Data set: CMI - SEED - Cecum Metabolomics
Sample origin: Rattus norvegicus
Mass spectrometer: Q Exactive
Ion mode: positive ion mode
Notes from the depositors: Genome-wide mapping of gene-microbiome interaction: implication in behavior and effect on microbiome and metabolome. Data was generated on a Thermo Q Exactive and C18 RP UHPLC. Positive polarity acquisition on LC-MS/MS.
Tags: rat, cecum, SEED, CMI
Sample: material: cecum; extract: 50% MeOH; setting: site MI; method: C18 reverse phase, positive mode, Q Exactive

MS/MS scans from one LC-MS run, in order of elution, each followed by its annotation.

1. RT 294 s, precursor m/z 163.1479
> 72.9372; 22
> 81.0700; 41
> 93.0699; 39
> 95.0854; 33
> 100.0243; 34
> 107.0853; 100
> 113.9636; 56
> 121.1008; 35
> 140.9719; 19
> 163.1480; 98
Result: Ion formula C12H19+; adduct and structure open. Estimated probability 0.99.
Assigned peaks: 81.0700: C6H9+ (C6H10 lost) | 93.0699: C7H9+ (C5H10 lost) | 95.0854: C7H11+ (C5H8 lost) | 107.0853: C8H11+ (C4H8 lost) | 121.1008: C9H13+ (C3H6 lost) | 163.1480: C12H19+ (precursor)

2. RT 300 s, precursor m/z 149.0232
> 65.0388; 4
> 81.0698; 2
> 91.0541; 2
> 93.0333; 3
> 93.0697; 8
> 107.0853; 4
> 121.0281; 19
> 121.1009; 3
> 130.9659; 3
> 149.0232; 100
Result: Ion formula C8H5O3+; adduct and structure open. Estimated probability 1.00.
Assigned peaks: 65.0388: C5H5+ (C3O3 lost) | 93.0333: C6H5O+ (C2O2 lost) | 121.0281: C7H5O2+ (CO lost) | 149.0232: C8H5O3+ (precursor)

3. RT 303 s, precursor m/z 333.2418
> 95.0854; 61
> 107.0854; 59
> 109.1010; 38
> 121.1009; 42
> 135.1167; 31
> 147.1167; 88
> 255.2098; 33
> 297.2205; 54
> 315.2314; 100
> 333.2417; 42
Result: C21H33O3+; most likely C21H32O3 as [M+H]+. No structure assigned. Estimated probability 0.87.
Possible structures for C21H32O3 [M+H]+ (probability): 24% Alfaxalone, CC(=O)C1CCC2C3CCC4CC(O)CCC4(C)C3C(=O)CC12C | 6% CC(=O)C1CCC2C3CCC4CCC(O)CC4(C)C3C(=O)CC12C | 5% CC(=O)C1CCC2C3CCC4CCCC(O)C4(C)C3C(=O)CC12C | 5% CC(=O)C1CCC2C3CCC4CC(O)C(=O)CC4(C)C3CCC12C | 3% CC(=O)C1CCC2(C)C(CCC3C4CCC(=O)OC4(C)CCC32)C1 (in silico) | 57% other
Assigned peaks: 95.0854: C7H11+ | 107.0854: C8H11+ | 109.1010: C8H13+ | 121.1009: C9H13+ | 135.1167: C10H15+ (C11H18O3 lost) | 147.1167: C11H15+ (C10H18O3 lost) | 255.2098: C19H27+ (C2H6O3 lost) | 297.2205: C21H29O+ (2 H2O lost) | 315.2314: C21H31O2+ (H2O lost) | 333.2417: C21H33O3+ (precursor)

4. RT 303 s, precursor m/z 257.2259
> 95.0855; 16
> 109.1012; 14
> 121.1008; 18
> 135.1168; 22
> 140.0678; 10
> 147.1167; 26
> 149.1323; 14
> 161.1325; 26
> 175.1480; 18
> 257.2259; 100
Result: Ion formula C19H29+; adduct and structure open. Class: Steroids and steroid derivatives. Estimated probability 1.00.
Possible structures (probability): 17% Androstane-3,17-diol, CC12CCC3C(CCC4CC(O)CCC43C)C1CCC2O as [M+H-2H2O]+ | 9% CC12CCCC1C1CC=C3CC(O)CCC3(C)C1CC2 as [M+H-H2O]+ | 9% CC12CCCC=C1CCC1C2CCC2(C)C(O)CCC12 as [M+H-H2O]+ | 65% other
Assigned peaks: 95.0855: C7H11+ (C12H18 lost) | 109.1012: C8H13+ (C11H16 lost) | 121.1008: C9H13+ (C10H16 lost) | 135.1168: C10H15+ (C9H14 lost) | 147.1167: C11H15+ (C8H14 lost) | 149.1323: C11H17+ (C8H12 lost) | 161.1325: C12H17+ (C7H12 lost) | 175.1480: C13H19+ (C6H10 lost) | 257.2259: C19H29+ (precursor)

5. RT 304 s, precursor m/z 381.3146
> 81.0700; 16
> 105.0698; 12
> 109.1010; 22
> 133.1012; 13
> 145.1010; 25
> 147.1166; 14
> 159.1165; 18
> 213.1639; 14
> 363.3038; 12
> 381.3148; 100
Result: Ion formula C27H41O+; adduct and structure open. Class: Steroids and steroid derivatives. Estimated probability 1.00.
Assigned peaks: 81.0700: C6H9+ | 105.0698: C8H9+ | 109.1010: C8H13+ | 133.1012: C10H13+ | 145.1010: C11H13+ | 147.1166: C11H15+ | 159.1165: C12H15+ | 213.1639: C16H21+ (C11H20O lost) | 363.3038: C27H39+ (H2O lost) | 381.3148: C27H41O+ (precursor)

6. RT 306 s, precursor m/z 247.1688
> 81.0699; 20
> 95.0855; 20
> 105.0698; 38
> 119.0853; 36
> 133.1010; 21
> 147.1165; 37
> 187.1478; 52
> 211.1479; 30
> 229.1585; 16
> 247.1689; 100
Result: Ion formula C16H23O2+; adduct and structure open. Estimated probability 1.00.
Assigned peaks: 81.0699: C6H9+ (C10H14O2 lost) | 95.0855: C7H11+ (C9H12O2 lost) | 105.0698: C8H9+ (C8H14O2 lost) | 119.0853: C9H11+ (C7H12O2 lost) | 133.1010: C10H13+ (C6H10O2 lost) | 147.1165: C11H15+ (C5H8O2 lost) | 187.1478: C14H19+ (C2H4O2 lost) | 211.1479: C16H19+ (2 H2O lost) | 229.1585: C16H21O+ (H2O lost) | 247.1689: C16H23O2+ (precursor)

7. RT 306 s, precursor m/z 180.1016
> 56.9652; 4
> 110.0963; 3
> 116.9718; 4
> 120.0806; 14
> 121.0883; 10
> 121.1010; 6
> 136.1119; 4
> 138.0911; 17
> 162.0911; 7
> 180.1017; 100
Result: Ion formula C10H14NO2+; adduct and structure open. Estimated probability 0.99.
Assigned peaks: 110.0963: C7H12N+ (C3H2O2 lost) | 120.0806: C8H10N+ (C2H4O2 lost) | 121.0883: C8H11N+• | 121.1010: C9H13+ (CHNO2 lost) | 136.1119: C9H14N+ (CO2 lost) | 138.0911: C8H12NO+ (C2H2O lost) | 162.0911: C10H12NO+ (H2O lost) | 180.1017: C10H14NO2+ (precursor)

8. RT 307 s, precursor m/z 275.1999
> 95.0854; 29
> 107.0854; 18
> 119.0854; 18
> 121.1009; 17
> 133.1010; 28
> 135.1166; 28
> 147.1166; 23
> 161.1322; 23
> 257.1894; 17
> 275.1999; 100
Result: Ion formula C18H27O2+; adduct and structure open. Estimated probability 1.00.
Assigned peaks: 95.0854: C7H11+ (C11H16O2 lost) | 107.0854: C8H11+ (C10H16O2 lost) | 119.0854: C9H11+ (C9H16O2 lost) | 121.1009: C9H13+ (C9H14O2 lost) | 133.1010: C10H13+ (C8H14O2 lost) | 135.1166: C10H15+ (C8H12O2 lost) | 147.1166: C11H15+ (C7H12O2 lost) | 161.1322: C12H17+ (C6H10O2 lost) | 257.1894: C18H25O+ (H2O lost) | 275.1999: C18H27O2+ (precursor)

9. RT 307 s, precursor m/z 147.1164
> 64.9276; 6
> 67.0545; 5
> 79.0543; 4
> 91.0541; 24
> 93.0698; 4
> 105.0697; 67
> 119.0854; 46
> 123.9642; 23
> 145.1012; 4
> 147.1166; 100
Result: Ion formula C11H15+; adduct and structure open. Estimated probability 1.00.
Assigned peaks: 67.0545: C5H7+ (C6H8 lost) | 79.0543: C6H7+ (C5H8 lost) | 91.0541: C7H7+ (C4H8 lost) | 93.0698: C7H9+ (C4H6 lost) | 105.0697: C8H9+ (C3H6 lost) | 119.0854: C9H11+ (C2H4 lost) | 147.1166: C11H15+ (precursor)

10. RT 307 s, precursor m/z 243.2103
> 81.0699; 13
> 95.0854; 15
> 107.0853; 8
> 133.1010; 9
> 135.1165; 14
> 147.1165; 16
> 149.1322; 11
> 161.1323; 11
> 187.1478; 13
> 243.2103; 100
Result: Ion formula C18H27+; adduct and structure open. Estimated probability 1.00.
Assigned peaks: 81.0699: C6H9+ (C12H18 lost) | 95.0854: C7H11+ (C11H16 lost) | 107.0853: C8H11+ (C10H16 lost) | 133.1010: C10H13+ (C8H14 lost) | 135.1165: C10H15+ (C8H12 lost) | 147.1165: C11H15+ (C7H12 lost) | 149.1322: C11H17+ (C7H10 lost) | 161.1323: C12H17+ (C6H10 lost) | 187.1478: C14H19+ (C4H8 lost) | 243.2103: C18H27+ (precursor)

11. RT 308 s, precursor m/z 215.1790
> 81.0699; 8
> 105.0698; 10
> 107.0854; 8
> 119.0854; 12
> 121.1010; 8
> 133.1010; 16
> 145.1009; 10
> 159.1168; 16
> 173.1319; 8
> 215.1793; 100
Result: Ion formula C16H23+; adduct and structure open. Estimated probability 1.00.
Assigned peaks: 81.0699: C6H9+ (C10H14 lost) | 105.0698: C8H9+ (C8H14 lost) | 107.0854: C8H11+ (C8H12 lost) | 119.0854: C9H11+ (C7H12 lost) | 121.1010: C9H13+ (C7H10 lost) | 133.1010: C10H13+ (C6H10 lost) | 145.1009: C11H13+ (C5H10 lost) | 159.1168: C12H15+ (C4H8 lost) | 173.1319: C13H17+ (C3H6 lost) | 215.1793: C16H23+ (precursor)

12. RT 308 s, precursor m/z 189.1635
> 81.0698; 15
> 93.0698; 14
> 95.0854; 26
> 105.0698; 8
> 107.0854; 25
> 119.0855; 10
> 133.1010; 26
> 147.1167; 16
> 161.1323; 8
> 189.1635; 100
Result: Ion formula C14H21+; adduct and structure open. Estimated probability 1.00.
Assigned peaks: 81.0698: C6H9+ (C8H12 lost) | 93.0698: C7H9+ (C7H12 lost) | 95.0854: C7H11+ (C7H10 lost) | 105.0698: C8H9+ (C6H12 lost) | 107.0854: C8H11+ (C6H10 lost) | 119.0855: C9H11+ (C5H10 lost) | 133.1010: C10H13+ (C4H8 lost) | 147.1167: C11H15+ (C3H6 lost) | 161.1323: C12H17+ (C2H4 lost) | 189.1635: C14H21+ (precursor)

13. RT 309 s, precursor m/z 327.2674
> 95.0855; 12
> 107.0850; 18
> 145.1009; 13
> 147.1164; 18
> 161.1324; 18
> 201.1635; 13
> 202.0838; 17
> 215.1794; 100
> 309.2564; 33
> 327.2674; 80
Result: Ion formula C23H35O+; adduct and structure open. Class: Steroids and steroid derivatives. Estimated probability 1.00.
Assigned peaks: 95.0855: C7H11+ | 107.0850: C8H11+ | 145.1009: C11H13+ (C12H22O lost) | 147.1164: C11H15+ (C12H20O lost) | 161.1324: C12H17+ (C11H18O lost) | 201.1635: C15H21+ (C8H14O lost) | 215.1794: C16H23+ (C7H12O lost) | 309.2564: C23H33+ (H2O lost) | 327.2674: C23H35O+ (precursor)

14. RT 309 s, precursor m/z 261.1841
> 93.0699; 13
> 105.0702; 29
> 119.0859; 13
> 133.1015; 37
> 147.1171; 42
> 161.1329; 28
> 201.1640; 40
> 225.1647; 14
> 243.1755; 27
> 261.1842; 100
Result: Ion formula C17H25O2+; adduct and structure open. Estimated probability 1.00.
Assigned peaks: 93.0699: C7H9+ (C10H16O2 lost) | 105.0702: C8H9+ (C9H16O2 lost) | 119.0859: C9H11+ (C8H14O2 lost) | 133.1015: C10H13+ (C7H12O2 lost) | 147.1171: C11H15+ (C6H10O2 lost) | 161.1329: C12H17+ (C5H8O2 lost) | 201.1640: C15H21+ (C2H4O2 lost) | 261.1842: C17H25O2+ (precursor)

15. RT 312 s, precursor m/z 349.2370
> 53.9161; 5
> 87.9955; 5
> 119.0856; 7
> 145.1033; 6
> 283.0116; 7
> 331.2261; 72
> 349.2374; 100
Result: Ion formula C21H33O4+; adduct and structure open. Estimated probability 0.97.
Possible structures for C21H32O4 [M+H]+ (probability): 6% CC(C)=CCC1C(=O)C(C(=O)CC(C)C)=C(O)C(CCC(C)C)=C1O | 4% Rhabdastin b, COC(=O)C(C)=C1C(=O)CC2C1(C)CCC1C(C)(C)C(O)CCC21C | 90% other
Assigned peaks: 119.0856: C9H11+ | 331.2261: C21H31O3+ (H2O lost) | 349.2374: C21H33O4+ (precursor)

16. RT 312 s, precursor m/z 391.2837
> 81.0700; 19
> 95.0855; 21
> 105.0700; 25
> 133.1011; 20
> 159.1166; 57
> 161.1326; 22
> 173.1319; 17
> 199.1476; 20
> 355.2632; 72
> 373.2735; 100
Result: Ion formula C24H39O4+; adduct and structure open. Estimated probability 1.00.
Assigned peaks: 81.0700: C6H9+ | 95.0855: C7H11+ | 105.0700: C8H9+ | 133.1011: C10H13+ | 159.1166: C12H15+ | 161.1326: C12H17+ | 173.1319: C13H17+ | 199.1476: C15H19+ (C9H20O4 lost) | 355.2632: C24H35O2+ (2 H2O lost) | 373.2735: C24H37O3+ (H2O lost)

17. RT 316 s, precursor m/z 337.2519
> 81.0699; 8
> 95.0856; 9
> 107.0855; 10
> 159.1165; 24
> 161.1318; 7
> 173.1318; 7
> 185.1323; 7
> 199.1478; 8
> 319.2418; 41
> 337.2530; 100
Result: Ion formula C24H33O+; adduct and structure open. Class: Steroids and steroid derivatives. Possibly formed in the source. Estimated probability 0.98.
Assigned peaks: 81.0699: C6H9+ | 95.0856: C7H11+ | 107.0855: C8H11+ | 159.1165: C12H15+ (C12H18O lost) | 161.1318: C12H17+ (C12H16O lost) | 173.1318: C13H17+ (C11H16O lost) | 185.1323: C14H17+ (C10H16O lost) | 199.1478: C15H19+ (C9H14O lost) | 319.2418: C24H31+ (H2O lost) | 337.2530: C24H33O+ (precursor)

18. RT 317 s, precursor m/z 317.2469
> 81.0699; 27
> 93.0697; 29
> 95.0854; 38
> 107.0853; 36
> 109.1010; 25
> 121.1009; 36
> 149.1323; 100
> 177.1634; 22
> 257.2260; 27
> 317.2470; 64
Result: Ion formula C21H33O2+; adduct and structure open. Estimated probability 1.00.
Assigned peaks: 81.0699: C6H9+ | 93.0697: C7H9+ | 95.0854: C7H11+ | 107.0853: C8H11+ | 109.1010: C8H13+ | 121.1009: C9H13+ (C12H20O2 lost) | 149.1323: C11H17+ (C10H16O2 lost) | 177.1634: C13H21+ (C8H12O2 lost) | 257.2260: C19H29+ (C2H4O2 lost) | 317.2470: C21H33O2+ (precursor)

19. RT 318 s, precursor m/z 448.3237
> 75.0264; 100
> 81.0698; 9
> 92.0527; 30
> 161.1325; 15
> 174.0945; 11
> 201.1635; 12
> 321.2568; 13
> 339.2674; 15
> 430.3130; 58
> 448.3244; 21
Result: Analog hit: Met-HDCA | CSCCC(NC(=O)CCC(C)C1CCC2C3CC(O)C4CC(O)CCC4(C)C3CCC12C)C(=O)O | [M+H-H2O]+ | delta -58.0055 | -C2H2O2. That gives C27H46NO2S+. The link is tentative.
Assigned peaks: 75.0264: C3H7S+ | 81.0698: C6H9+ | 92.0527: C3H10NS+ | 161.1325: C12H17+ | 174.0945: C8H16NOS+ | 201.1635: C15H21+ | 321.2568: C24H33+ (C3H13NO2S lost) | 339.2674: C24H35O+ (C3H11NOS lost) | 430.3130: C27H44NOS+ (H2O lost) | 448.3244: C27H46NO2S+ (precursor)

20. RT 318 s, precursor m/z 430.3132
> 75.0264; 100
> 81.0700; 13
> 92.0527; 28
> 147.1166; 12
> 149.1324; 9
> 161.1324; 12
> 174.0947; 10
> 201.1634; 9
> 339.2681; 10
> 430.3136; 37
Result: Best ion formula, uncertain: C27H44NOS+. Estimated probability 0.81.
Assigned peaks: 75.0264: C3H7S+ | 81.0700: C6H9+ | 92.0527: C3H10NS+ | 147.1166: C11H15+ | 149.1324: C11H17+ | 161.1324: C12H17+ | 174.0947: C8H16NOS+ | 201.1634: C15H21+ | 339.2681: C24H35O+ (C3H9NS lost) | 430.3136: C27H44NOS+ (precursor)

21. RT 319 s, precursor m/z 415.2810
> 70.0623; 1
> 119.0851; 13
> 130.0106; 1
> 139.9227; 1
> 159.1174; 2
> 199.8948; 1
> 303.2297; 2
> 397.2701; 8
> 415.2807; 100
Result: C24H40NaO4+; most likely C24H40O4 as [M+Na]+. No structure assigned. Estimated probability 0.91.
Possible structures for C24H40O4 [M+Na]+ (probability): 9% 3-keto Petromyzonol, CC(CCCO)C1CCC2C3C(O)CC4CC(=O)CCC4(C)C3CC(O)C12C | 8% Deoxycholic acid, CC(CCC(=O)O)C1CCC2C3CCC4CC(O)CCC4(C)C3CC(O)C12C | 3% Hyodeoxycholic acid, CC(CCC(=O)O)C1CCC2C3CC(O)C4CC(O)CCC4(C)C3CCC12C | 80% other
Assigned peaks: 119.0851: C9H11+ | 159.1174: C12H15+ | 303.2297: C18H32NaO2+ (C6H8O2 lost) | 397.2701: C24H38NaO3+ (H2O lost) | 415.2807: C24H40NaO4+ (precursor)

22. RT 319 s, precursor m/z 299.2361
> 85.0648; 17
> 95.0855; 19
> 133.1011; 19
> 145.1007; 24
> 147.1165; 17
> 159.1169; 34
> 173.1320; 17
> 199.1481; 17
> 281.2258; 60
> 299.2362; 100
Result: Ion formula C21H31O+; adduct and structure open. Estimated probability 1.00.
Assigned peaks: 85.0648: C5H9O+ | 95.0855: C7H11+ | 133.1011: C10H13+ (C11H18O lost) | 145.1007: C11H13+ (C10H18O lost) | 147.1165: C11H15+ (C10H16O lost) | 159.1169: C12H15+ (C9H16O lost) | 173.1320: C13H17+ (C8H14O lost) | 199.1481: C15H19+ (C6H12O lost) | 281.2258: C21H29+ (H2O lost) | 299.2362: C21H31O+ (precursor)

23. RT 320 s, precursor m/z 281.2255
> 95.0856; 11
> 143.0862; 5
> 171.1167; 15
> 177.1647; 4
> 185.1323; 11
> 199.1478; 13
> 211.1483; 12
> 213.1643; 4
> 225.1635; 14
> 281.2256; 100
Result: Ion formula C21H29+; adduct and structure open. Estimated probability 0.99.
Assigned peaks: 95.0856: C7H11+ (C14H18 lost) | 143.0862: C11H11+ (C10H18 lost) | 171.1167: C13H15+ (C8H14 lost) | 185.1323: C14H17+ (C7H12 lost) | 199.1478: C15H19+ (C6H10 lost) | 211.1483: C16H19+ (C5H10 lost) | 213.1643: C16H21+ (C5H8 lost) | 225.1635: C17H21+ (C4H8 lost) | 281.2256: C21H29+ (precursor)

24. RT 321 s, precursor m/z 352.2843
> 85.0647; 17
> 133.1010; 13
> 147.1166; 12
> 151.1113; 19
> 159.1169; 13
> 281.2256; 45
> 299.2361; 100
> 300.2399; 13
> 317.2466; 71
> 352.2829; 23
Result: Ion formula C21H38NO3+; adduct and structure open. Estimated probability 1.00.
Possible structures for C21H34O3 [M+NH4]+ (probability): 30% CC(=O)C1CCC2C3CC(O)C4CC(O)CCC4(C)C3CCC12C | 23% 5alpha-pregnan-3alpha,11beta-diol-20-one, CC(=O)C1CCC2C3CCC4CC(O)CCC4(C)C3C(O)CC12C | 5% 3alpha,12alpha-Dihydroxy-5beta-pregnan-20-one, CC(=O)C1CCC2C3CCC4CC(O)CCC4(C)C3CC(O)C12C | 3% 3beta,14beta-dihydroxy-5beta-pregnane-20-one, CC(=O)C1CCC2(O)C3CCC4CC(O)CCC4(C)C3CCC12C | 3% CC(=O)C1CCC2C3C(O)CC4CC(O)CCC4(C)C3CCC12C | 36% other
Assigned peaks: 85.0647: C5H9O+ | 133.1010: C10H13+ | 147.1166: C11H15+ | 151.1113: C10H15O+ | 159.1169: C12H15+ (C9H23NO3 lost) | 281.2256: C21H29+ (H9NO3 lost) | 299.2361: C21H31O+ (2 H2O + NH3 lost) | 317.2466: C21H33O2+ (H2O + NH3 lost) | 352.2829: C21H38NO3+ (precursor)

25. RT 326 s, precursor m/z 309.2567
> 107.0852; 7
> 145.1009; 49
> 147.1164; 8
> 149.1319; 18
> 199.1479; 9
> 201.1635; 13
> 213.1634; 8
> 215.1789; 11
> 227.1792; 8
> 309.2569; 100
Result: Ion formula C23H33+; adduct and structure open. Possibly formed in the source. Estimated probability 0.97.
Assigned peaks: 107.0852: C8H11+ | 145.1009: C11H13+ (C12H20 lost) | 147.1164: C11H15+ (C12H18 lost) | 149.1319: C11H17+ (C12H16 lost) | 199.1479: C15H19+ (C8H14 lost) | 201.1635: C15H21+ (C8H12 lost) | 213.1634: C16H21+ (C7H12 lost) | 215.1789: C16H23+ (C7H10 lost) | 227.1792: C17H23+ (C6H10 lost) | 309.2569: C23H33+ (precursor)

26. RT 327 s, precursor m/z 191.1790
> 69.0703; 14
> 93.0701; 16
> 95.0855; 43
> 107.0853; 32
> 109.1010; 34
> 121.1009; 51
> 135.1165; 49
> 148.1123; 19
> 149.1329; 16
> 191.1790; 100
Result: Ion formula C14H23+; adduct and structure open. Estimated probability 1.00.
Assigned peaks: 69.0703: C5H9+ (C9H14 lost) | 93.0701: C7H9+ (C7H14 lost) | 95.0855: C7H11+ (C7H12 lost) | 107.0853: C8H11+ (C6H12 lost) | 109.1010: C8H13+ (C6H10 lost) | 121.1009: C9H13+ (C5H10 lost) | 135.1165: C10H15+ (C4H8 lost) | 149.1329: C11H17+ (C3H6 lost) | 191.1790: C14H23+ (precursor)

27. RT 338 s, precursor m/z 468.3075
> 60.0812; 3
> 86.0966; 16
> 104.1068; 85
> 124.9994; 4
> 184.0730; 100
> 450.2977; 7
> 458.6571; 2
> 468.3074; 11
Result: [M+H]+ of LPC 14:0, C22H46NO7P (rule-based lipid annotation).
Assigned peaks: 86.0966: C5H12N+ | 104.1068: C5H14NO+ | 124.9994: C2H6O4P+ | 184.0730: C5H15NO4P+ | 450.2977: C22H45NO6P+ (H2O lost) | 468.3074: C22H47NO7P+ (precursor)

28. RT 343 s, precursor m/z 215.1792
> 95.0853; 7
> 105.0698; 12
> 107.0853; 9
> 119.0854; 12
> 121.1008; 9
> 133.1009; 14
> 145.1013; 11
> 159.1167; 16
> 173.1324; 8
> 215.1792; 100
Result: Ion formula C16H23+; adduct and structure open. Estimated probability 1.00.
Assigned peaks: 95.0853: C7H11+ (C9H12 lost) | 105.0698: C8H9+ (C8H14 lost) | 107.0853: C8H11+ (C8H12 lost) | 119.0854: C9H11+ (C7H12 lost) | 121.1008: C9H13+ (C7H10 lost) | 133.1009: C10H13+ (C6H10 lost) | 145.1013: C11H13+ (C5H10 lost) | 159.1167: C12H15+ (C4H8 lost) | 173.1324: C13H17+ (C3H6 lost) | 215.1792: C16H23+ (precursor)

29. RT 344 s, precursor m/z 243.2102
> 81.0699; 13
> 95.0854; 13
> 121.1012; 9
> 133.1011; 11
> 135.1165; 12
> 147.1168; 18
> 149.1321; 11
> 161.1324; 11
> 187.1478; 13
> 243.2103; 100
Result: Ion formula C18H27+; adduct and structure open. Estimated probability 1.00.
Assigned peaks: 81.0699: C6H9+ (C12H18 lost) | 95.0854: C7H11+ (C11H16 lost) | 121.1012: C9H13+ (C9H14 lost) | 133.1011: C10H13+ (C8H14 lost) | 135.1165: C10H15+ (C8H12 lost) | 147.1168: C11H15+ (C7H12 lost) | 149.1321: C11H17+ (C7H10 lost) | 161.1324: C12H17+ (C6H10 lost) | 187.1478: C14H19+ (C4H8 lost) | 243.2103: C18H27+ (precursor)

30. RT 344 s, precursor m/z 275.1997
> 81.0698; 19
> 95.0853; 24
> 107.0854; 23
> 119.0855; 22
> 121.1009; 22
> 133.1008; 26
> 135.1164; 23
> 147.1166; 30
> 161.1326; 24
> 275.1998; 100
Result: Ion formula C18H27O2+; adduct and structure open. Estimated probability 1.00.
Assigned peaks: 81.0698: C6H9+ (C12H18O2 lost) | 95.0853: C7H11+ (C11H16O2 lost) | 107.0854: C8H11+ (C10H16O2 lost) | 119.0855: C9H11+ (C9H16O2 lost) | 121.1009: C9H13+ (C9H14O2 lost) | 133.1008: C10H13+ (C8H14O2 lost) | 135.1164: C10H15+ (C8H12O2 lost) | 147.1166: C11H15+ (C7H12O2 lost) | 161.1326: C12H17+ (C6H10O2 lost) | 275.1998: C18H27O2+ (precursor)
